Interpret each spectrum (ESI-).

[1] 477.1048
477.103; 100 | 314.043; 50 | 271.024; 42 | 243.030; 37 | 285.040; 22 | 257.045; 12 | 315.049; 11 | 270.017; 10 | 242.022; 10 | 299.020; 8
[M-H]- of Isorhamnetin-3-O-glucoside (C22H22O12); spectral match. COc1cc(-c2oc3cc(O)cc(O)c3c(=O)c2OC2OC(CO)C(O)C(O)C2O)ccc1O Isomers are not excluded. (Phenylpropanoids and polyketides > Flavonoids). Collision energy 27.5.
Peaks:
- 477.103 precursor
- 314.043 C16H10O7-•
- 285.040 C15H9O6-
- 257.045 C14H9O5-
- 243.030 C13H7O5-

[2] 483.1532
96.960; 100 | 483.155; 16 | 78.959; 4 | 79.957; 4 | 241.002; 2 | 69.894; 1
Unknown. Collision energy 27.5.

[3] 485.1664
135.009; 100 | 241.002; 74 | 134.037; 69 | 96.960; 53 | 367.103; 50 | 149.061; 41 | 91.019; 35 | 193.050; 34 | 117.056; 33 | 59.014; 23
Likely formula C22H30O12 ([M-H]-, ion C22H29O12-). Collision energy 27.5.
Peaks:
- 193.050 C10H9O4-
- 149.061 C9H9O2-
- 134.037 C8H6O2-•
- 117.056 C5H9O3-
- 59.014 C2H3O2-

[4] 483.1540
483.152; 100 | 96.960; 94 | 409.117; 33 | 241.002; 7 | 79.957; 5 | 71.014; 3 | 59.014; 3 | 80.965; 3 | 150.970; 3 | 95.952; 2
Unassigned. Collision energy 27.5.

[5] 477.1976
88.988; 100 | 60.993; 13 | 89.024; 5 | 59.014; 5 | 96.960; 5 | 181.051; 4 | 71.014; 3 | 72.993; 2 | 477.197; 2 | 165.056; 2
Composition C21H33O12-; not identified further. Collision energy 27.5.
Peaks:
- 477.197 precursor
- 89.024 C3H5O3-
- 88.988 C2HO4-
- 60.993 CHO3-
- 59.014 C2H3O2-

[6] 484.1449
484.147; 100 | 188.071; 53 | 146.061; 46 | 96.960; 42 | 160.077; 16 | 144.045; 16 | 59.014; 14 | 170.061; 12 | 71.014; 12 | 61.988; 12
Composition C21H26NO12-; not identified further. Collision energy 27.5.
Peaks:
- 484.147 precursor
- 188.071 C11H10NO2-
- 170.061 C11H8NO-
- 160.077 C10H10NO-
- 146.061 C9H8NO-
- 144.045 C9H6NO-
- 71.014 C3H3O2-
- 59.014 C2H3O2-

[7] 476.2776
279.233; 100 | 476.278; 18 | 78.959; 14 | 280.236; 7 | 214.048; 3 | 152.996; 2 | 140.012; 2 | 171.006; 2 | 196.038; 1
Fragments are those of a lysophosphatidylethanolamine. Mass fits LPE 18:2, C23H44NO7P, as [M-H]-. Collision energy 27.5.
Peaks:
- 476.278 precursor
- 279.233 C18H31O2-
- 78.959 O3P-

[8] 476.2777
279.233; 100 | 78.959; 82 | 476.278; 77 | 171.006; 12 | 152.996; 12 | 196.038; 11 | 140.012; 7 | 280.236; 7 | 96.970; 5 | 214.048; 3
Lipid: LPE 18:2 (C23H44NO7P, [M-H]-). Collision energy 27.5.
Peaks:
- 476.278 precursor
- 279.233 C18H31O2-
- 196.038 C5H11NO5P-
- 171.006 C3H8O6P-
- 152.996 C3H6O5P-
- 140.012 C2H7NO4P-
- 96.970 H2O4P-
- 78.959 O3P-

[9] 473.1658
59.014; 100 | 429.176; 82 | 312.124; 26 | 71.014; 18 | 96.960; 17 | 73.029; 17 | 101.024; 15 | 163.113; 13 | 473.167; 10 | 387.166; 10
Likely formula C21H30O12 ([M-H]-, ion C21H29O12-). Collision energy 27.5.
Peaks:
- 473.167 precursor
- 429.176 C20H29O10- (loss of CO2)
- 387.166 C18H27O9- (loss of C3H2O3)
- 163.113 C11H15O-
- 101.024 C4H5O3-
- 73.029 C3H5O2-
- 71.014 C3H3O2-
- 59.014 C2H3O2-

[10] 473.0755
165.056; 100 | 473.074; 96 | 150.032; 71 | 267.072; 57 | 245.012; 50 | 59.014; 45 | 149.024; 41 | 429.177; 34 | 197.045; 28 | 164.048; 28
Likely formula C19H22O12S ([M-H]-, ion C19H21O12S-). Collision energy 27.5.
Peaks:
- 473.074 precursor
- 267.072 C9H15O9-
- 245.012 C9H9O6S-
- 197.045 C9H9O5-
- 165.056 C9H9O3-
- 164.048 C9H8O3-•
- 150.032 C8H6O3-•
- 149.024 C8H5O3-
- 59.014 C2H3O2-

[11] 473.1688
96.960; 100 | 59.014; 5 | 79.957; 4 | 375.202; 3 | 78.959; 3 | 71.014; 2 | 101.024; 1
No annotation. Collision energy 27.5.

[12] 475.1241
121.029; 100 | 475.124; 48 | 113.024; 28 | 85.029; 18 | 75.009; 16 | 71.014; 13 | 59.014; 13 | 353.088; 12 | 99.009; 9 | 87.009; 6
Likely formula C23H24O11 ([M-H]-, ion C23H23O11-). Collision energy 27.5.
Peaks:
- 475.124 precursor
- 353.088 C16H17O9-
- 121.029 C7H5O2-
- 113.024 C5H5O3-
- 99.009 C4H3O3-
- 87.009 C3H3O3-
- 85.029 C4H5O2-
- 75.009 C2H3O3-
- 71.014 C3H3O2-
- 59.014 C2H3O2-
Candidates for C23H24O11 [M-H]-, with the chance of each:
- O=C(OCC(COC1OC(C(=O)O)C(O)C(O)C1O)OC(=O)c1ccccc1)c1ccccc1 (in silico): 0.09
- O=C(OCC(COC(=O)c1ccccc1)OC1OC(C(=O)O)C(O)C(O)C1O)c1ccccc1 (in silico): 0.04
- not listed: 0.87

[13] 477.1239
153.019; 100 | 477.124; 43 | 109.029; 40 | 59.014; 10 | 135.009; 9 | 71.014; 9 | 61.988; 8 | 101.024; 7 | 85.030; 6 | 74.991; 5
Likely formula C19H26O14 ([M-H]-, ion C19H25O14-). Collision energy 27.5.
Peaks:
- 477.124 precursor
- 153.019 C7H5O4-
- 109.029 C6H5O2-
- 101.024 C4H5O3-
- 85.030 C4H5O2-
- 71.014 C3H3O2-
- 59.014 C2H3O2-

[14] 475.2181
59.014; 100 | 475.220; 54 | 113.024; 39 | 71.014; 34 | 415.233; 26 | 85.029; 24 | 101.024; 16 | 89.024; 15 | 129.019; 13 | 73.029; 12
Likely formula C22H36O11 ([M-H]-, ion C22H35O11-). Collision energy 27.5.
Peaks:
- 475.220 precursor
- 129.019 C5H5O4-
- 113.024 C5H5O3-
- 101.024 C4H5O3-
- 89.024 C3H5O3-
- 85.029 C4H5O2-
- 73.029 C3H5O2-
- 71.014 C3H3O2-
- 59.014 C2H3O2-

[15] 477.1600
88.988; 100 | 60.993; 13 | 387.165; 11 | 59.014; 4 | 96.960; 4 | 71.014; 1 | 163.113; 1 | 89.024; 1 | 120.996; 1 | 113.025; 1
Composition C20H29O13-; not identified further. Collision energy 27.5.
Peaks:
- 88.988 C2HO4-
- 60.993 CHO3-
- 59.014 C2H3O2-

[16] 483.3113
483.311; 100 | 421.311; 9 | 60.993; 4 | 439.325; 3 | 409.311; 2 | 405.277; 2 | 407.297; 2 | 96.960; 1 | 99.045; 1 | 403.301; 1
Composition C30H43O5-; not identified further. Collision energy 27.5.
Peaks:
- 483.311 precursor
- 421.311 C29H41O2- (loss of CH2O3)
- 407.297 C28H39O2- (loss of C2H4O3)
- 403.301 C29H39O- (loss of CH4O4)
- 99.045 C5H7O2-
- 60.993 CHO3-

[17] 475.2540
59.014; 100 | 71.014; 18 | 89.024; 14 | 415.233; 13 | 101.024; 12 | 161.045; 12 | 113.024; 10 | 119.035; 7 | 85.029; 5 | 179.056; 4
Composition C23H39O10-; not identified further. Collision energy 27.5.
Peaks:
- 415.233 C21H35O8- (loss of C2H4O2)
- 161.045 C6H9O5-
- 119.035 C4H7O4-
- 113.024 C5H5O3-
- 101.024 C4H5O3-
- 89.024 C3H5O3-
- 85.029 C4H5O2-
- 71.014 C3H3O2-
- 59.014 C2H3O2-

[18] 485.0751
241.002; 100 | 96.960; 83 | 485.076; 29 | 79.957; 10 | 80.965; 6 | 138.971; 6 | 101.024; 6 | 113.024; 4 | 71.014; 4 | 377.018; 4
Likely formula C20H22O12S ([M-H]-, ion C20H21O12S-). Collision energy 27.5.
Peaks:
- 485.076 precursor
- 241.002 C6H9O8S-
- 138.971 C2H3O5S-
- 101.024 C4H5O3-
- 96.960 HO4S-
- 80.965 HO3S-

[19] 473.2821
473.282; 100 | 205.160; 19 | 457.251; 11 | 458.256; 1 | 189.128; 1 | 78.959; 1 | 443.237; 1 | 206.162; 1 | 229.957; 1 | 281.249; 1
Likely formula C28H43O4P ([M-H]-, ion C28H42O4P-). Collision energy 27.5.
Peaks:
- 473.282 precursor
- 457.251 C27H38O4P- (loss of CH4)
- 205.160 C14H21O-
- 189.128 C13H17O-
- 78.959 O3P-
Candidates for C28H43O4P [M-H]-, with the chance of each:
- bis(2,4-ditert-butylphenyl) hydrogen phosphate, CC(C)(C)c1ccc(OP(=O)(O)Oc2ccc(C(C)(C)C)cc2C(C)(C)C)c(C(C)(C)C)c1: 0.44
- bis(3,5-ditert-butyl-4-hydroxyphenyl)phosphinic acid, CC(C)(C)c1cc(P(=O)(O)c2cc(C(C)(C)C)c(O)c(C(C)(C)C)c2)cc(C(C)(C)C)c1O: 0.11
- bis(3,5-ditert-butylphenyl) hydrogen phosphate, CC(C)(C)c1cc(OP(=O)(O)Oc2cc(C(C)(C)C)cc(C(C)(C)C)c2)cc(C(C)(C)C)c1: 0.04
- not listed: 0.41

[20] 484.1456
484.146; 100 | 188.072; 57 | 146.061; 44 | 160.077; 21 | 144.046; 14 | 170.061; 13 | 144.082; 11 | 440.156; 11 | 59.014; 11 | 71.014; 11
Likely formula C21H27NO12 ([M-H]-, ion C21H26NO12-). Collision energy 27.5.
Peaks:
- 484.146 precursor
- 440.156 C20H26NO10- (loss of CO2)
- 188.072 C11H10NO2-
- 170.061 C11H8NO-
- 160.077 C10H10NO-
- 146.061 C9H8NO-
- 144.082 C10H10N-
- 144.046 C9H6NO-
- 71.014 C3H3O2-
- 59.014 C2H3O2-

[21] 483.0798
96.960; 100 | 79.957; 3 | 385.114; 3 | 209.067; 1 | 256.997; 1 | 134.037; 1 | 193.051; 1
No confident match or formula. Collision energy 27.5.

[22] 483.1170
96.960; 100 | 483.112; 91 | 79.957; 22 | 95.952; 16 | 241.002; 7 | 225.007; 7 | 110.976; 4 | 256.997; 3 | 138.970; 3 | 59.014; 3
Unknown. Collision energy 27.5.

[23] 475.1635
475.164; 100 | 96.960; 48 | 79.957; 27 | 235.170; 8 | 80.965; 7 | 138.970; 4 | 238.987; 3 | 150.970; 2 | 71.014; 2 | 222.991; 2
Likely formula C21H32O10S ([M-H]-, ion C21H31O10S-). Collision energy 27.5.
Peaks:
- 475.164 precursor
- 238.987 C6H7O8S-
- 150.970 C3H3O5S-
- 138.970 C2H3O5S-
- 96.960 HO4S-
- 80.965 HO3S-

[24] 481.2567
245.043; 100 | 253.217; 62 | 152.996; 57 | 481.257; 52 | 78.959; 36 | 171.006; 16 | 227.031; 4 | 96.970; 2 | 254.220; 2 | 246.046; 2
lysophosphatidylglycerol; LPG 16:1; C22H43O9P; [M-H]-. Double-bond position and branching are not determined. Collision energy 27.5.
Peaks:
- 481.257 precursor
- 253.217 C16H29O2-
- 245.043 C6H14O8P-
- 171.006 C3H8O6P-
- 152.996 C3H6O5P-
- 78.959 O3P-

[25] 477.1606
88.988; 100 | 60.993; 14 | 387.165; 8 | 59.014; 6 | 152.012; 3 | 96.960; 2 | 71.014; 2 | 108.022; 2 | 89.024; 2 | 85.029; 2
Composition C20H29O13-; not identified further. Collision energy 27.5.
Peaks:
- 88.988 C2HO4-
- 60.993 CHO3-
- 59.014 C2H3O2-

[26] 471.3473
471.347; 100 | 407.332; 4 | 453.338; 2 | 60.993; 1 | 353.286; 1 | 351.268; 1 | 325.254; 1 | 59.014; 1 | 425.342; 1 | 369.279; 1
Composition C30H47O4-; not identified further. Collision energy 27.5.
Peaks:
- 471.347 precursor
- 453.338 C30H45O3- (loss of H2O)
- 425.342 C29H45O2- (loss of CH2O2)
- 407.332 C29H43O- (loss of CH2O2 + H2O)
- 353.286 C25H37O-
- 325.254 C23H33O-
- 60.993 CHO3-
- 59.014 C2H3O2-

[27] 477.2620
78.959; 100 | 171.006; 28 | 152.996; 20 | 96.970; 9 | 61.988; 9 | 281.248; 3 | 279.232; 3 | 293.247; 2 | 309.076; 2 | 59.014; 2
Likely formula C23H43O8P ([M-H]-, ion C23H42O8P-). Collision energy 27.5.
Peaks:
- 171.006 C3H8O6P-
- 152.996 C3H6O5P-
- 96.970 H2O4P-
- 78.959 O3P-

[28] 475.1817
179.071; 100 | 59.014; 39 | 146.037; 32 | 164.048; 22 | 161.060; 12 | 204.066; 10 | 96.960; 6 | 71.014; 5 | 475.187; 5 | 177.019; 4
Composition C21H31O12-; not identified further. Collision energy 27.5.
Peaks:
- 475.187 precursor
- 179.071 C10H11O3-
- 164.048 C9H8O3-•
- 161.060 C10H9O2-
- 146.037 C9H6O2-•
- 71.014 C3H3O2-
- 59.014 C2H3O2-
Candidates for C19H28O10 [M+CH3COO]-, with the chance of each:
- COc1cc(C=CCO)ccc1OC(CO)COC1OC(CO)C(O)C(O)C1O: 0.24
- COc1cc(C=CCOC(CO)COC2OC(CO)C(O)C(O)C2O)ccc1O: 0.04
- not listed: 0.72

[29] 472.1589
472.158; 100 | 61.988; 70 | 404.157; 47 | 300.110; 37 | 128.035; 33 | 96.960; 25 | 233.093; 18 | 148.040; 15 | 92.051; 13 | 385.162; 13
Composition C20H22N7O7-; not identified further. Likely class: Carboxylic acids and derivatives. Collision energy 27.5.
Peaks:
- 472.158 precursor
- 233.093 C12H13N2O3-
- 148.040 C8H6NO2-
- 128.035 C5H6NO3-
- 92.051 C6H6N-

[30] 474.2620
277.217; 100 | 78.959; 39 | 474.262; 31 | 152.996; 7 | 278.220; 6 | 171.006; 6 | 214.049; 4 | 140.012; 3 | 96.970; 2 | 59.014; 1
Level 3: LPE 18:3 | C23H42NO7P | [M-H]-. Collision energy 27.5.
Peaks:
- 474.262 precursor
- 277.217 C18H29O2-
- 171.006 C3H8O6P-
- 152.996 C3H6O5P-
- 78.959 O3P-

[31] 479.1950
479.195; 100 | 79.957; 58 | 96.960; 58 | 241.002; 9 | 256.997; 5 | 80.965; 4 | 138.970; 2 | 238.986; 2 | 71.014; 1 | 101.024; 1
Unassigned. Collision energy 27.5.

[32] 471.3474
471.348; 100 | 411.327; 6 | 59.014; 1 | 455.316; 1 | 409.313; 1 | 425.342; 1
Composition C30H47O4-; not identified further. Collision energy 27.5.
Peaks:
- 471.348 precursor
- 425.342 C29H45O2- (loss of CH2O2)
- 411.327 C28H43O2- (loss of C2H4O2)
- 409.313 C28H41O2- (loss of C2H6O2)
- 59.014 C2H3O2-

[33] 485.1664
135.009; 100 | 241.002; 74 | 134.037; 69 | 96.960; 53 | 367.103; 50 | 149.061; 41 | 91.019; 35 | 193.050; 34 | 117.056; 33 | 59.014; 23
Likely formula C22H30O12 ([M-H]-, ion C22H29O12-). Collision energy 27.5.
Peaks:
- 193.050 C10H9O4-
- 149.061 C9H9O2-
- 134.037 C8H6O2-•
- 117.056 C5H9O3-
- 59.014 C2H3O2-

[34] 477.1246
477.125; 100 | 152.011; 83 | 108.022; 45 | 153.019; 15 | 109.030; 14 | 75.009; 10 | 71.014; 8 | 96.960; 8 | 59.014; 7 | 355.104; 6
Composition C19H25O14-; not identified further. Likely class: Organooxygen compounds. Collision energy 27.5.
Peaks:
- 477.125 precursor
- 355.104 C16H19O9-
- 153.019 C7H5O4-
- 152.011 C7H4O4-•
- 109.030 C6H5O2-
- 108.022 C6H4O2-•
- 75.009 C2H3O3-
- 71.014 C3H3O2-
- 59.014 C2H3O2-

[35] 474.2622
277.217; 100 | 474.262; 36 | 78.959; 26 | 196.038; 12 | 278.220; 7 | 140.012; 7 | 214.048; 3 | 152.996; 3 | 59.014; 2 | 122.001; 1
LPE 18:3, C23H42NO7P, [M-H]-; lysophosphatidylethanolamine by its class-specific fragments. Collision energy 27.5.
Peaks:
- 474.262 precursor
- 196.038 C5H11NO5P-
- 140.012 C2H7NO4P-
- 78.959 O3P-

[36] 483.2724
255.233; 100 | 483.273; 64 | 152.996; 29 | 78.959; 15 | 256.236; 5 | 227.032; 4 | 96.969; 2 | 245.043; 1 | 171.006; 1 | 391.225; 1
Lipid: LPG 16:0 (C22H45O9P, [M-H]-). Branching and the place of the chain on the backbone are not determined. Collision energy 27.5.
Peaks:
- 483.273 precursor
- 255.233 C16H31O2-
- 152.996 C3H6O5P-
- 78.959 O3P-

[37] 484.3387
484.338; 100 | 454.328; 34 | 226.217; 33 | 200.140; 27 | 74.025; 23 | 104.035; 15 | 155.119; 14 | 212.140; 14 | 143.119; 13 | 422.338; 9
Likely formula C25H47N3O6 ([M-H]-, ion C25H46N3O6-). Likely class: Polypeptides. Collision energy 27.5.
Peaks:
- 484.338 precursor
- 454.328 C24H44N3O5- (loss of CH2O)
- 226.217 C14H28NO-
- 212.140 C10H18N3O2-
- 200.140 C9H18N3O2-
- 155.119 C8H15N2O-
- 143.119 C7H15N2O-
- 104.035 C3H6NO3-
- 74.025 C2H4NO2-

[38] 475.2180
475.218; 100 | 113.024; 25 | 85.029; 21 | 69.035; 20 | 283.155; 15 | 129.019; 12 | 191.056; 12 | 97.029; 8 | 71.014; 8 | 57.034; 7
Composition C22H35O11-; not identified further. Collision energy 27.5.
Peaks:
- 475.218 precursor
- 283.155 C15H23O5-
- 191.056 C7H11O6-
- 129.019 C5H5O4-
- 113.024 C5H5O3-
- 97.029 C5H5O2-
- 85.029 C4H5O2-
- 71.014 C3H3O2-
- 69.035 C4H5O-
- 57.034 C3H5O-

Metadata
Organism listed for the study: Bassia scoparia
MS platform: Q Exactive
Study: Reference metabolome of Bassia scoparia, several tissues, redundant spectra removed
